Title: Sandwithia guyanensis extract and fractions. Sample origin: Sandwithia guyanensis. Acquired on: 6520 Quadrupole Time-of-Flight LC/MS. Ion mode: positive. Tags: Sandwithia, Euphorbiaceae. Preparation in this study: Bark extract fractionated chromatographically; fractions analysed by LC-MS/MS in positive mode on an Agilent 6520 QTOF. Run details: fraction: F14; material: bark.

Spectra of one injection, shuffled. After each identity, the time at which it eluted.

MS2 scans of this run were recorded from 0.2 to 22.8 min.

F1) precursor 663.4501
mass_to_charge:57.0700; height:5 / mass_to_charge:327.0770; height:2 / mass_to_charge:383.1398; height:6; id:C22H24O4P+ / mass_to_charge:439.2047; height:21; id:C26H32O4P+ / mass_to_charge:495.2672; height:100; id:C30H40O4P+ loss of C12H24 / mass_to_charge:496.2707; height:7 / mass_to_charge:551.3301; height:79; id:C34H48O4P+ loss of C8H16 / mass_to_charge:552.3333; height:7 / mass_to_charge:607.3922; height:30; id:C38H56O4P+ loss of C4H8 / mass_to_charge:608.3959; height:4 / mass_to_charge:663.4542; height:5; id:precursor
Interpretation: [M+H]+, C42H63O4P, c1cc(C(C)(C)C)cc(C(C)(C)C)c1OP(=O)(Oc1ccc(C(C)(C)C)cc1C(C)(C)C)Oc1ccc(C(C)(C)C)cc1C(C)(C)C, Tris(2,4-di-tert-butylphenyl)phosphate [level 2]. Eluted at 998 s.

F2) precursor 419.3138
mass_to_charge:57.0698; height:89; id:C4H9+ / mass_to_charge:58.0728; height:8 / mass_to_charge:71.0856; height:100; id:C5H11+ / mass_to_charge:71.9207; height:3 / mass_to_charge:81.0701; height:5; id:C6H9+ / mass_to_charge:85.1008; height:42; id:C6H13+ / mass_to_charge:135.1137; height:6 / mass_to_charge:149.0234; height:86; id:C8H5O3+ / mass_to_charge:149.0951; height:2 / mass_to_charge:149.1696; height:4 / mass_to_charge:240.8448; height:2
Interpretation: C26H43O4+ fits the precursor and fragments; [M+H]+ of C26H42O4. Structure not assigned. Eluted at 962 s.

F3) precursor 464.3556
mass_to_charge:57.0703; height:62; id:C4H9+ (*CCCC) / mass_to_charge:73.0293; height:29; id:C3H5O2+ / mass_to_charge:101.0598; height:10; id:C5H9O2+ / mass_to_charge:171.1379; height:100; id:C10H19O2+ (*CCOC(=O)C(CC)CCCC) / mass_to_charge:358.3551; height:7
Interpretation: Tetraethylene glycol di(2-ethylhexanoate), CCCCC(CC)C(=O)OCCOCCOCCOCCOC(=O)C(CC)CCCC; C24H46O7, [M+NH4]+. No standard was run. Estimated probability 0.90. Eluted at 1096 s.
Structure candidates for C24H46O7 [M+NH4]+, most likely first: 90% Tetraethylene glycol di(2-ethylhexanoate), CCCCC(CC)C(=O)OCCOCCOCCOCCOC(=O)C(CC)CCCC | 10% other

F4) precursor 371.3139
mass_to_charge:55.0547; height:22; id:C4H7+ / mass_to_charge:57.0339; height:4; id:C3H5O+ / mass_to_charge:57.0703; height:37; id:C4H9+ / mass_to_charge:59.0492; height:8; id:C3H7O+ / mass_to_charge:71.0857; height:29; id:C5H11+ / mass_to_charge:83.0479; height:16 / mass_to_charge:101.0605; height:91; id:C5H9O2+ / mass_to_charge:105.0685; height:2 / mass_to_charge:111.0440; height:100; id:C6H7O2+ / mass_to_charge:129.0540; height:35; id:C6H9O3+ / mass_to_charge:159.1140; height:5 / mass_to_charge:232.1228; height:2 / mass_to_charge:281.0508; height:5 / mass_to_charge:326.9769; height:3
Interpretation: Ion C22H43O4+, likely [M+H]+ of C22H42O4; structure open. Estimated probability 0.96. Eluted at 933 s.
Structure candidates for C22H42O4 [M+H]+, most likely first: 30% Di(2-ethylhexyl) adipate, CCCCC(CC)COC(=O)CCCCC(=O)OCC(CC)CCCC | 30% Dioctyl adipate, CCCCCCCCOC(=O)CCCCC(=O)OCCCCCCCC | 3% bis(6-methylheptyl) hexanedioate, CC(C)CCCCCOC(=O)CCCCC(=O)OCCCCCC(C)C | 37% other

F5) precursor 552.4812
mass_to_charge:45.0336; height:64; id:C2H5O+ / mass_to_charge:57.0702; height:36; id:C4H9+ / mass_to_charge:69.0689; height:7; id:C5H9+ / mass_to_charge:71.0859; height:28; id:C5H11+ / mass_to_charge:73.0654; height:9; id:C4H9O+ / mass_to_charge:81.0688; height:3 / mass_to_charge:85.1014; height:18; id:C6H13+ / mass_to_charge:87.0445; height:6; id:C4H7O2+ / mass_to_charge:89.0602; height:100 / mass_to_charge:97.1005; height:2 / mass_to_charge:109.1014; height:5; id:C8H13+ / mass_to_charge:111.1155; height:3 / mass_to_charge:117.0901; height:3 / mass_to_charge:127.1497; height:7 / mass_to_charge:133.0863; height:24 / mass_to_charge:150.1011; height:4 / mass_to_charge:155.1773; height:2 / mass_to_charge:177.1147; height:3 / mass_to_charge:239.1505; height:4 / mass_to_charge:283.1754; height:5; id:C12H27O7+ / mass_to_charge:311.2945; height:2 / mass_to_charge:320.1966; height:4
Interpretation: Ion C30H66NO7+, likely [M+NH4]+ of C30H62O7; structure open. Estimated probability 0.91. Eluted at 961 s.
Structure candidates for C30H62O7 [M+NH4]+, most likely first: 47% CCCCCCCCCCCCCCCCCCOCCOCCOCCOCCOCCOCCO | 53% other

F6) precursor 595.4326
mass_to_charge:57.0700; height:24; id:C4H9+ / mass_to_charge:71.0853; height:28; id:C5H11+ / mass_to_charge:95.0855; height:18; id:C7H11+ / mass_to_charge:159.0800; height:14; id:C11H11O+ / mass_to_charge:171.0789; height:12 / mass_to_charge:181.1025; height:15 / mass_to_charge:199.1131; height:12 / mass_to_charge:211.1122; height:13; id:C15H15O+ / mass_to_charge:215.1050; height:12 / mass_to_charge:235.1479; height:14; id:C18H19+ / mass_to_charge:237.1636; height:17; id:C18H21+ / mass_to_charge:247.1472; height:29; id:C19H19+ / mass_to_charge:253.1582; height:17; id:C18H21O+ / mass_to_charge:263.1441; height:12; id:C19H19O+ / mass_to_charge:265.1589; height:20; id:C19H21O+ / mass_to_charge:275.1429; height:25; id:C20H19O+ / mass_to_charge:281.1526; height:24; id:C19H21O2+ / mass_to_charge:283.1696; height:40; id:C19H23O2+ / mass_to_charge:293.1544; height:100; id:C20H21O2+ / mass_to_charge:301.1802; height:16; id:C19H25O3+ / mass_to_charge:311.1649; height:27; id:C20H23O3+ / mass_to_charge:329.1755; height:23; id:C20H25O4+
Interpretation: Tentative composition C38H59O5+. Estimated probability 0.56. Eluted at 956 s.

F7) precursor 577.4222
mass_to_charge:57.0699; height:100; id:C4H9+ / mass_to_charge:67.0542; height:23; id:C5H7+ / mass_to_charge:69.0330; height:21; id:C4H5O+ / mass_to_charge:71.0859; height:76; id:C5H11+ / mass_to_charge:81.0703; height:14; id:C6H9+ / mass_to_charge:83.0859; height:34; id:C6H11+ / mass_to_charge:85.1015; height:39; id:C6H13+ / mass_to_charge:95.0854; height:46; id:C7H11+ / mass_to_charge:97.1015; height:28; id:C7H13+ / mass_to_charge:109.1012; height:31; id:C8H13+ / mass_to_charge:195.1169; height:22; id:C15H15+ / mass_to_charge:223.1114; height:16; id:C16H15O+ / mass_to_charge:232.1241; height:15; id:C18H16+• / mass_to_charge:236.1191; height:13; id:C17H16O+• / mass_to_charge:247.1491; height:34; id:C19H19+ / mass_to_charge:251.1429; height:16; id:C18H19O+ / mass_to_charge:260.1195; height:16; id:C19H16O+• / mass_to_charge:265.1591; height:50; id:C19H21O+ / mass_to_charge:275.1434; height:49; id:C20H19O+ / mass_to_charge:283.1707; height:33; id:C19H23O2+ / mass_to_charge:293.1542; height:90; id:C20H21O2+ / mass_to_charge:311.1647; height:26; id:C20H23O3+
Interpretation: The ion is C38H57O4+. Estimated probability 0.91. Eluted at 966 s.

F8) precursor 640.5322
mass_to_charge:45.0334; height:58; id:C2H5O+ / mass_to_charge:46.0357; height:4 / mass_to_charge:57.0699; height:11; id:C4H9+ / mass_to_charge:69.0696; height:6; id:C5H9+ / mass_to_charge:71.0858; height:32; id:C5H11+ / mass_to_charge:72.0889; height:8 / mass_to_charge:73.0645; height:10; id:C4H9O+ / mass_to_charge:83.0845; height:8 / mass_to_charge:85.1004; height:29; id:C6H13+ / mass_to_charge:87.0420; height:8 / mass_to_charge:89.0601; height:100 / mass_to_charge:97.1007; height:4; id:C7H13+ / mass_to_charge:99.1170; height:4 / mass_to_charge:127.1476; height:8; id:C9H19+ / mass_to_charge:133.0858; height:75 / mass_to_charge:153.1628; height:4 / mass_to_charge:177.1114; height:7 / mass_to_charge:203.0298; height:7 / mass_to_charge:297.3150; height:6; id:C20H41O+ / mass_to_charge:341.3400; height:11; id:C22H45O2+ / mass_to_charge:371.2207; height:4 / mass_to_charge:623.5124; height:4; id:C34H71O9+ loss of NH3
Interpretation: Ion C34H74NO9+, likely [M+NH4]+ of C34H70O9; structure open. Likely class: Organooxygen compounds. Estimated probability 0.95. Eluted at 957 s.
Structure candidates for C34H70O9 [M+NH4]+, most likely first: 47% CCCCCCCCCCCCCCCCCCOCCOCCOCCOCCOCCOCCOCCOCCO | 53% other
